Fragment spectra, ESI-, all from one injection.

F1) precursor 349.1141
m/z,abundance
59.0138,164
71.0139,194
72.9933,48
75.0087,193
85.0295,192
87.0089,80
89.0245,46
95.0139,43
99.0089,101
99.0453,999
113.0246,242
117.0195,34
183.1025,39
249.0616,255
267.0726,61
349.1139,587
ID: The ion is C14H21O10-. Confidence 1.00. CE 27.5.
Peak formulas, by exact mass: 349.1139 C14H21O10- (precursor); 267.0726 C9H15O9- loss of C5H6O; 249.0616 C9H13O8-; 113.0246 C5H5O3-; 99.0453 C5H7O2-; 99.0089 C4H3O3-; 95.0139 C5H3O2-; 89.0245 C3H5O3-; 87.0089 C3H3O3-; 85.0295 C4H5O2-; 75.0087 C2H3O3-; 72.9933 C2HO3-; 71.0139 C3H3O2-; 59.0138 C2H3O2-

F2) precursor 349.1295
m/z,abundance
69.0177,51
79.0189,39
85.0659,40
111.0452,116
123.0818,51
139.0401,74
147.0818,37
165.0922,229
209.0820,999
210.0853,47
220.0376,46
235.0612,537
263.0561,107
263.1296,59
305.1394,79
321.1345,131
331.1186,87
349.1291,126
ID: The ion is C18H21O7-. Confidence 0.91. CE 27.5.
Peak formulas, by exact mass: 349.1291 C18H21O7- (precursor); 331.1186 C18H19O6- loss of H2O; 321.1345 C17H21O6- loss of CO; 305.1394 C17H21O5- loss of CO2; 263.1296 C15H19O4- loss of C3H2O3; 263.0561 C13H11O6- loss of C5H10O; 235.0612 C12H11O5-; 209.0820 C11H13O4-; 165.0922 C10H13O2-; 139.0401 C7H7O3-; 123.0818 C8H11O-; 111.0452 C6H7O2-; 85.0659 C5H9O-

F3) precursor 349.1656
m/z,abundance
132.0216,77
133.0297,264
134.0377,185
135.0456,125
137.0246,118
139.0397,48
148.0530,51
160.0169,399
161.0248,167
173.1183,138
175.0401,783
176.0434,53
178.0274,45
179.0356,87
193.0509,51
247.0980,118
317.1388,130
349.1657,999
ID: Ion C19H25O6-, likely [M-H]- of C19H26O6; structure open. Confidence 1.00. CE 27.5.
Peak formulas, by exact mass: 349.1657 C19H25O6- (precursor); 317.1388 C18H21O5- loss of CH4O; 247.0980 C14H15O4-; 193.0509 C10H9O4-; 179.0356 C9H7O4-; 175.0401 C10H7O3-; 173.1183 C9H17O3-; 161.0248 C9H5O3-; 139.0397 C7H7O3-; 137.0246 C7H5O3-; 135.0456 C8H7O2-; 134.0377 C8H6O2-•; 133.0297 C8H5O2-
Structure candidates for C19H26O6 [M-H]-, most likely first: COc1cc(C=CC(=O)OCCCCCCCCC(=O)O)ccc1O (in silico), p=0.21; not listed, p=0.79

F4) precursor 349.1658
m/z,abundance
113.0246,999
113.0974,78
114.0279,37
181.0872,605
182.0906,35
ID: Ion formula probably C19H25O6-. Confidence 0.82. CE 27.5.
Peak formulas, by exact mass: 181.0872 C10H13O3-; 113.0974 C7H13O-; 113.0246 C5H5O3-

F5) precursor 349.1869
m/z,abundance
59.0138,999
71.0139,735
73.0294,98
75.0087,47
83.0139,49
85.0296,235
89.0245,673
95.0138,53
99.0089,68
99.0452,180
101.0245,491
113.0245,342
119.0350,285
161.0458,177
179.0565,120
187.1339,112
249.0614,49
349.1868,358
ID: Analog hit: 2-(6-hydroxy-2,6-dimethylocta-2,7-dienoxy)-6-(hydroxymethyl)oxane-3,4,5-triol | C=CC(C)(O)CCC=C(C)COC1OC(CO)C(O)C(O)C1O | [M-H]- | delta +18.0106 | +H2O. Ion formula C16H29O8-. Reads as water added: a hydrated form, or a less dehydrated ion of the same compound. CE 27.5.
Peak formulas, by exact mass: 349.1868 C16H29O8- (precursor); 187.1339 C10H19O3-; 179.0565 C6H11O6-; 161.0458 C6H9O5-; 119.0350 C4H7O4-; 113.0245 C5H5O3-; 101.0245 C4H5O3-; 99.0089 C4H3O3-; 95.0138 C5H3O2-; 89.0245 C3H5O3-; 85.0296 C4H5O2-; 83.0139 C4H3O2-; 75.0087 C2H3O3-; 73.0294 C3H5O2-; 71.0139 C3H3O2-; 59.0138 C2H3O2-

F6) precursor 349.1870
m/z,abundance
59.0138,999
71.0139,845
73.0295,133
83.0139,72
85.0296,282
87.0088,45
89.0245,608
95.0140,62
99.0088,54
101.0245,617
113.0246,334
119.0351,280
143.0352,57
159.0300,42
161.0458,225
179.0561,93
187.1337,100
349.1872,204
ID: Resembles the [M-H]- spectrum of 2-(6-hydroxy-2,6-dimethylocta-2,7-dienoxy)-6-(hydroxymethyl)oxane-3,4,5-triol (C=CC(C)(O)CCC=C(C)COC1OC(CO)C(O)C(O)C1O, m/z 331.1762); the precursor differs by +H2O. That gives C16H29O8-. Likely change: water added: a hydrated form, or a less dehydrated ion of the same compound. CE 27.5.
Peak formulas, by exact mass: 349.1872 C16H29O8- (precursor); 187.1337 C10H19O3-; 179.0561 C6H11O6-; 161.0458 C6H9O5-; 159.0300 C6H7O5-; 143.0352 C6H7O4-; 119.0351 C4H7O4-; 113.0246 C5H5O3-; 101.0245 C4H5O3-; 99.0088 C4H3O3-; 95.0140 C5H3O2-; 89.0245 C3H5O3-; 87.0088 C3H3O3-; 85.0296 C4H5O2-; 83.0139 C4H3O2-; 73.0295 C3H5O2-; 71.0139 C3H3O2-; 59.0138 C2H3O2-

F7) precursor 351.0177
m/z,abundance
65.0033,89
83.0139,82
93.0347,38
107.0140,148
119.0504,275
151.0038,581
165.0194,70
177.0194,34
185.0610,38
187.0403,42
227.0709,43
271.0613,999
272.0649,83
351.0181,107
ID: Ion C15H11O8S-, likely [M-H]- of C15H12O8S; structure open. Confidence 0.99. CE 27.5.
Peak formulas, by exact mass: 351.0181 C15H11O8S- (precursor); 271.0613 C15H11O5- loss of SO3; 227.0709 C14H11O3-; 187.0403 C11H7O3-; 165.0194 C8H5O4-; 119.0504 C8H7O-; 83.0139 C4H3O2-; 65.0033 C4HO-

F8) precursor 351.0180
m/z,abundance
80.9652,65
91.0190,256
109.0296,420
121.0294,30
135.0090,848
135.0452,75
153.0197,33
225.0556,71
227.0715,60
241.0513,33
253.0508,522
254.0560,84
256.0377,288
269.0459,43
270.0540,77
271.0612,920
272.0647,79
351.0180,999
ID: Ion C15H11O8S-, likely [M-H]- of C15H12O8S; structure open. Confidence 0.99. CE 27.5.
Peak formulas, by exact mass: 351.0180 C15H11O8S- (precursor); 271.0612 C15H11O5- loss of SO3; 269.0459 C15H9O5- loss of H2O3S; 256.0377 C14H8O5-•; 253.0508 C15H9O4- loss of H2O4S; 227.0715 C14H11O3-; 225.0556 C14H9O3-; 135.0452 C8H7O2-; 109.0296 C6H5O2-; 80.9652 HO3S-

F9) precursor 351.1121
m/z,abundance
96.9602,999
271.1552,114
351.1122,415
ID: Ion formula probably C14H23O8S-. Confidence 0.81. CE 27.5.
Peak formulas, by exact mass: 351.1122 C14H23O8S- (precursor); 271.1552 C14H23O5- loss of SO3; 96.9602 HO4S-

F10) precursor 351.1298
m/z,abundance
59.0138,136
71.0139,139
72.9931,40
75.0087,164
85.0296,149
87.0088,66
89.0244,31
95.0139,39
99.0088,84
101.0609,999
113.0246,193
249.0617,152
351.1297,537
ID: Ion C14H23O10-, likely [M-H]- of C14H24O10; structure open. Confidence 0.99. CE 27.5.
Peak formulas, by exact mass: 351.1297 C14H23O10- (precursor); 249.0617 C9H13O8-; 113.0246 C5H5O3-; 101.0609 C5H9O2-; 99.0088 C4H3O3-; 87.0088 C3H3O3-; 85.0296 C4H5O2-; 75.0087 C2H3O3-; 72.9931 C2HO3-; 71.0139 C3H3O2-; 59.0138 C2H3O2-

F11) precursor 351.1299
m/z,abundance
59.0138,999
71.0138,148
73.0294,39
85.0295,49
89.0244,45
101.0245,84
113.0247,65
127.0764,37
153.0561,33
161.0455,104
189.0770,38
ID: Ion C14H23O10-, likely [M-H]- of C14H24O10; structure open. Confidence 0.93. CE 27.5.
Peak formulas, by exact mass: 161.0455 C6H9O5-; 113.0247 C5H5O3-; 101.0245 C4H5O3-; 89.0244 C3H5O3-; 85.0295 C4H5O2-; 71.0138 C3H3O2-; 59.0138 C2H3O2-

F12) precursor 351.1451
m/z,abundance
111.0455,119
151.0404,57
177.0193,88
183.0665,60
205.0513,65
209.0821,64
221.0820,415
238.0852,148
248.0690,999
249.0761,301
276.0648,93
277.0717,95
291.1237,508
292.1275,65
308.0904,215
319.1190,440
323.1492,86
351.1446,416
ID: The ion is C18H23O7-. Confidence 0.99. CE 27.5.
Peak formulas, by exact mass: 351.1446 C18H23O7- (precursor); 319.1190 C17H19O6- loss of CH4O; 308.0904 C15H16O7-•; 291.1237 C16H19O5- loss of C2H4O2; 277.0717 C14H13O6- loss of C4H10O; 248.0690 C13H12O5-•; 238.0852 C12H14O5-•; 221.0820 C12H13O4-; 209.0821 C11H13O4-; 205.0513 C11H9O4-; 183.0665 C9H11O4-; 177.0193 C9H5O4-; 151.0404 C8H7O3-; 111.0455 C6H7O2-

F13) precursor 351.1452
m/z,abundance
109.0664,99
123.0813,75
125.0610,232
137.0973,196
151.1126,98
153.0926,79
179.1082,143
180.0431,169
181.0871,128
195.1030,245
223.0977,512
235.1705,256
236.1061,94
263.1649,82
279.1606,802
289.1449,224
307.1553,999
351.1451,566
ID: Ion C18H23O7-, likely [M-H]- of C18H24O7; structure open. Confidence 0.98. CE 27.5.
Peak formulas, by exact mass: 351.1451 C18H23O7- (precursor); 307.1553 C17H23O5- loss of CO2; 289.1449 C17H21O4- loss of CH2O3; 279.1606 C16H23O4- loss of C2O3; 263.1649 C16H23O3- loss of C2O4; 235.1705 C15H23O2-; 223.0977 C12H15O4-; 195.1030 C11H15O3-; 181.0871 C10H13O3-; 180.0431 C9H8O4-•; 179.1082 C11H15O2-; 153.0926 C9H13O2-; 151.1126 C10H15O-; 137.0973 C9H13O-; 125.0610 C7H9O2-; 123.0813 C8H11O-; 109.0664 C7H9O-

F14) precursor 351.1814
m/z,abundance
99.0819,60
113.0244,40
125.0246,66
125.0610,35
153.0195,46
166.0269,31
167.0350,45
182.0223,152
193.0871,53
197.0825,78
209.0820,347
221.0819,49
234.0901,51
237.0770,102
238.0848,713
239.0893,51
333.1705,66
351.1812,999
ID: Ion C19H27O6-, likely [M-H]- of C19H28O6; structure open. Confidence 0.99. CE 27.5.
Peak formulas, by exact mass: 351.1812 C19H27O6- (precursor); 333.1705 C19H25O5- loss of H2O; 238.0848 C12H14O5-•; 237.0770 C12H13O5-; 221.0819 C12H13O4-; 209.0820 C11H13O4-; 197.0825 C10H13O4-; 193.0871 C11H13O3-; 182.0223 C8H6O5-•; 167.0350 C8H7O4-; 153.0195 C7H5O4-; 125.0610 C7H9O2-; 125.0246 C6H5O3-; 113.0244 C5H5O3-; 99.0819 C6H11O-

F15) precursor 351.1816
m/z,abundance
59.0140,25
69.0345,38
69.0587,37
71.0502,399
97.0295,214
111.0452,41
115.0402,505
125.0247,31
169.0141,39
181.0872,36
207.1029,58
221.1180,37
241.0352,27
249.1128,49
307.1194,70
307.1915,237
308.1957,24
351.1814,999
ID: Ion C19H27O6-, likely [M-H]- of C19H28O6; structure open. Confidence 0.92. CE 27.5.
Peak formulas, by exact mass: 351.1814 C19H27O6- (precursor); 307.1915 C18H27O4- loss of CO2; 307.1194 C16H19O6- loss of C3H8; 249.1128 C14H17O4-; 221.1180 C13H17O3-; 207.1029 C12H15O3-; 181.0872 C10H13O3-; 169.0141 C7H5O5-; 125.0247 C6H5O3-; 115.0402 C5H7O3-; 111.0452 C6H7O2-; 97.0295 C5H5O2-; 71.0502 C4H7O-; 69.0345 C4H5O-; 59.0140 C2H3O2-
Structure candidates for C19H28O6 [M-H]-, most likely first: 10-(5,10-dioxooxecan-2-yl)decane-2,5,8-trione, CC(=O)CCC(=O)CCC(=O)CCC1CCC(=O)CCCCC(=O)O1, p=0.07; 1,11-bis(5-oxooxolan-2-yl)undecane-4,8-dione, O=C(CCCC(=O)CCCC1CCC(=O)O1)CCCC1CCC(=O)O1, p=0.04; not listed, p=0.89

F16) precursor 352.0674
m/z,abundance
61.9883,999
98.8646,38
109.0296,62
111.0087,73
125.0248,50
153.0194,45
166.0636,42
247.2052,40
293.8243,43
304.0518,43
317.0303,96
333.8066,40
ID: Precursor ion composition C15H14NO9-; no structure assigned. CE 27.5.
Peak formulas, by exact mass: 317.0303 C15H9O8- loss of H2O + NH3; 153.0194 C7H5O4-; 125.0248 C6H5O3-; 111.0087 C5H3O3-; 109.0296 C6H5O2-

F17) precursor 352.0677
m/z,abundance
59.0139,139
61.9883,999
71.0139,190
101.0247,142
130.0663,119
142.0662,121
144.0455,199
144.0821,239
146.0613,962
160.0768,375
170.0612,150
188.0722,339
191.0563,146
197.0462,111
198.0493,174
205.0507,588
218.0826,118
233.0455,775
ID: Formula only (level 4): ion C15H14NO9-; adduct uncertain. CE 27.5.
Peak formulas, by exact mass: 233.0455 C12H9O5-; 218.0826 C12H12NO3-; 205.0507 C11H9O4-; 197.0462 C9H9O5-; 188.0722 C11H10NO2-; 170.0612 C11H8NO-; 160.0768 C10H10NO-; 146.0613 C9H8NO-; 144.0821 C10H10N-; 144.0455 C9H6NO-; 142.0662 C10H8N-; 130.0663 C9H8N-; 101.0247 C4H5O3-; 71.0139 C3H3O2-; 59.0139 C2H3O2-

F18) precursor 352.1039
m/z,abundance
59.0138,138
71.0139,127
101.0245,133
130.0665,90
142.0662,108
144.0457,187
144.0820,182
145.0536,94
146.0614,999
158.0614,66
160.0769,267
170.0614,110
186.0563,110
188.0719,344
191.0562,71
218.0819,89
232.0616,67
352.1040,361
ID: Ion C16H18NO8-, likely [M-H]- of C16H19NO8; structure open. Confidence 0.99. CE 27.5.
Peak formulas, by exact mass: 352.1040 C16H18NO8- (precursor); 232.0616 C12H10NO4-; 218.0819 C12H12NO3-; 191.0562 C7H11O6-; 188.0719 C11H10NO2-; 186.0563 C11H8NO2-; 170.0614 C11H8NO-; 160.0769 C10H10NO-; 158.0614 C10H8NO-; 146.0614 C9H8NO-; 144.0820 C10H10N-; 144.0457 C9H6NO-; 142.0662 C10H8N-; 130.0665 C9H8N-; 101.0245 C4H5O3-; 71.0139 C3H3O2-; 59.0138 C2H3O2-

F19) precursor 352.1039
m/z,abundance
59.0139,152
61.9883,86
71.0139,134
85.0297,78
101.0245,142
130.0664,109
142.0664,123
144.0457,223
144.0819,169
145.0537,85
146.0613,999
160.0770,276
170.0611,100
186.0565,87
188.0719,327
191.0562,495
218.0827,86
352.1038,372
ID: Ion C16H18NO8-, likely [M-H]- of C16H19NO8; structure open. Confidence 0.99. CE 27.5.
Peak formulas, by exact mass: 352.1038 C16H18NO8- (precursor); 218.0827 C12H12NO3-; 191.0562 C7H11O6-; 188.0719 C11H10NO2-; 186.0565 C11H8NO2-; 170.0611 C11H8NO-; 160.0770 C10H10NO-; 146.0613 C9H8NO-; 144.0819 C10H10N-; 144.0457 C9H6NO-; 142.0664 C10H8N-; 130.0664 C9H8N-; 101.0245 C4H5O3-; 85.0297 C4H5O2-; 71.0139 C3H3O2-; 59.0139 C2H3O2-

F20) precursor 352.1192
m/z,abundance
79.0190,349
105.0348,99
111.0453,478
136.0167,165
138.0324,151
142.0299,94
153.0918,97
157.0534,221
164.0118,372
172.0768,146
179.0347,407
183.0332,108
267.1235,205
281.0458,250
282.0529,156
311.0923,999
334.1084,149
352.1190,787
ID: Ion C20H18NO5-, likely [M-H]- of C20H19NO5; structure open. Confidence 0.99. CE 27.5.
Peak formulas, by exact mass: 352.1190 C20H18NO5- (precursor); 334.1084 C20H16NO4- loss of H2O; 311.0923 C18H15O5- loss of C2H3N; 282.0529 C16H10O5-•; 281.0458 C16H9O5- loss of C4H9N; 179.0347 C9H7O4-; 172.0768 C11H10NO-; 157.0534 C10H7NO-•; 138.0324 C7H6O3-•; 136.0167 C7H4O3-•; 111.0453 C6H7O2-; 105.0348 C7H5O-; 79.0190 C5H3O-

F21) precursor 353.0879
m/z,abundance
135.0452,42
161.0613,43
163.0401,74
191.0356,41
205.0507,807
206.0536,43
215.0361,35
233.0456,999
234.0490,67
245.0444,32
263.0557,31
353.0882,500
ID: Ion C16H17O9-, likely [M-H]- of C16H18O9; structure open. Confidence 0.97. CE 27.5.
Peak formulas, by exact mass: 353.0882 C16H17O9- (precursor); 233.0456 C12H9O5-; 205.0507 C11H9O4-; 191.0356 C10H7O4-; 163.0401 C9H7O3-; 161.0613 C10H9O2-; 135.0452 C8H7O2-
Structure candidates for C16H18O9 [M-H]-, most likely first: Biflorin, Cc1cc(=O)c2c(O)c(C3OC(CO)C(O)C(O)C3O)c(O)cc2o1, p=0.46; Isobiflorin, Cc1cc(=O)c2c(O)cc(O)c(C3OC(CO)C(O)C(O)C3O)c2o1, p=0.19; not listed, p=0.35

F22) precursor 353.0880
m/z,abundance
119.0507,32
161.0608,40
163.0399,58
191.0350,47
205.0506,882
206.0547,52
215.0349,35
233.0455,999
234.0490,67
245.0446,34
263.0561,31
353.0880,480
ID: Ion C16H17O9-, likely [M-H]- of C16H18O9; structure open. Likely class: Organooxygen compounds. Confidence 0.98. CE 27.5.
Peak formulas, by exact mass: 353.0880 C16H17O9- (precursor); 233.0455 C12H9O5-; 205.0506 C11H9O4-; 191.0350 C10H7O4-; 163.0399 C9H7O3-; 161.0608 C10H9O2-
Structure candidates for C16H18O9 [M-H]-, most likely first: Biflorin, Cc1cc(=O)c2c(O)c(C3OC(CO)C(O)C(O)C3O)c(O)cc2o1, p=0.46; Isobiflorin, Cc1cc(=O)c2c(O)cc(O)c(C3OC(CO)C(O)C(O)C3O)c2o1, p=0.19; not listed, p=0.35

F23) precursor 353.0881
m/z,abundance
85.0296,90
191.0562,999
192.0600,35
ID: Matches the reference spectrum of Chlorogenic Acid. Formula C16H18O9, ion [M-H]-, structure O=C(C=Cc1ccc(O)c(O)c1)OC1CC(O)(C(=O)O)CC(O)C1O. The isomer 1-Caffeoylquinic acid (O=C(C=Cc1ccc(O)c(O)c1)OC1(C(=O)O)CC(O)C(O)C(O)C1) fits about as well. CE 27.5.
Peak formulas, by exact mass: 191.0562 C7H11O6-; 85.0296 C4H5O2-

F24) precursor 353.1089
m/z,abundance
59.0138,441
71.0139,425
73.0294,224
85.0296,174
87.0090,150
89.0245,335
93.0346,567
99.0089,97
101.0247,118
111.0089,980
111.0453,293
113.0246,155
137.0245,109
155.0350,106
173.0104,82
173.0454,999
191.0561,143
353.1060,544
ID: No annotation. CE 27.5.

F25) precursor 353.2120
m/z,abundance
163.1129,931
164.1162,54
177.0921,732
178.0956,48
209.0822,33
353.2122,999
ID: Ion C23H29O3-, likely [M-H]- of C23H30O3; structure open. Confidence 1.00. CE 27.5.
Peak formulas, by exact mass: 353.2122 C23H29O3- (precursor); 177.0921 C11H13O2-; 163.1129 C11H15O-
Structure candidates for C23H30O3 [M-H]-, most likely first: Cc1cc(Cc2cc(C)cc(C(C)(C)C=O)c2O)c(O)c(C(C)(C)C)c1 (in silico), p=0.10; Cc1cc(C(C)(C)C)cc(Cc2cc(C(C)(C)C)cc(C=O)c2O)c1O, p=0.09; Cc1cc(Cc2cc(C=O)cc(C(C)(C)C)c2O)c(O)c(C(C)(C)C)c1 (in silico), p=0.04; bis(3-tert-butyl-2-hydroxy-5-methylphenyl)methanone, Cc1cc(C(=O)c2cc(C)cc(C(C)(C)C)c2O)c(O)c(C(C)(C)C)c1, p=0.03; not listed, p=0.74

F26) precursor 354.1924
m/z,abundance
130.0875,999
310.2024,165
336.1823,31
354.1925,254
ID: Ion C18H28NO6-, likely [M-H]- of C18H29NO6; structure open. Confidence 0.99. CE 27.5.
Peak formulas, by exact mass: 354.1925 C18H28NO6- (precursor); 310.2024 C17H28NO4- loss of CO2; 130.0875 C6H12NO2-

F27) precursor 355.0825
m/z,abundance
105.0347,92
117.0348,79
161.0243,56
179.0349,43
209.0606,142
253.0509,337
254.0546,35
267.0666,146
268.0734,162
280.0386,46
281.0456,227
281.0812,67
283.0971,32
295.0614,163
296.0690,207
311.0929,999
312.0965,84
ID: The ion is C19H15O7-. Confidence 1.00. CE 27.5.
Peak formulas, by exact mass: 311.0929 C18H15O5- loss of CO2; 296.0690 C17H12O5-•; 295.0614 C17H11O5- loss of C2H4O2; 281.0456 C16H9O5- loss of C3H6O2; 267.0666 C16H11O4- loss of C3H4O3; 253.0509 C15H9O4-; 209.0606 C14H9O2-; 179.0349 C9H7O4-; 161.0243 C9H5O3-; 117.0348 C8H5O-; 105.0347 C7H5O-

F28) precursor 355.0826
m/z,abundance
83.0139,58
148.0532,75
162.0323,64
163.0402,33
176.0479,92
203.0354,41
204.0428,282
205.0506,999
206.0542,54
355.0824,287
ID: Ion C19H15O7-, likely [M-H]- of C19H16O7; structure open. Confidence 0.99. CE 27.5.
Peak formulas, by exact mass: 355.0824 C19H15O7- (precursor); 205.0506 C11H9O4-; 204.0428 C11H8O4-•; 203.0354 C11H7O4-; 83.0139 C4H3O2-
Structure candidates for C19H16O7 [M-H]-, most likely first: O-methylated SMA93, COc1cc(O)c2c(=O)oc(CC(=O)c3c(C)cc(O)cc3O)cc2c1, p=0.10; COc1ccc(C(=O)OCc2cc(=O)oc3c(C)c(O)ccc23)c(O)c1, p=0.04; not listed, p=0.86

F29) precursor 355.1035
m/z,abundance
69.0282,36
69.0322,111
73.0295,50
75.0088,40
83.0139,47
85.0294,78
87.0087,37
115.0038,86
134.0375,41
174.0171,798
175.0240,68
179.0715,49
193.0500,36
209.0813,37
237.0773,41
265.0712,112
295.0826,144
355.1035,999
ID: The ion is C16H19O9-. Confidence 0.96. CE 27.5.
Peak formulas, by exact mass: 355.1035 C16H19O9- (precursor); 295.0826 C14H15O7- loss of C2H4O2; 265.0712 C13H13O6- loss of C3H6O3; 237.0773 C12H13O5-; 209.0813 C11H13O4-; 193.0500 C10H9O4-; 179.0715 C10H11O3-; 174.0171 C6H6O6-•; 115.0038 C4H3O4-; 87.0087 C3H3O3-; 85.0294 C4H5O2-; 83.0139 C4H3O2-; 75.0088 C2H3O3-; 73.0295 C3H5O2-

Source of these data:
Study organism: Callistemon rigidus
Instrument: Q Exactive
Data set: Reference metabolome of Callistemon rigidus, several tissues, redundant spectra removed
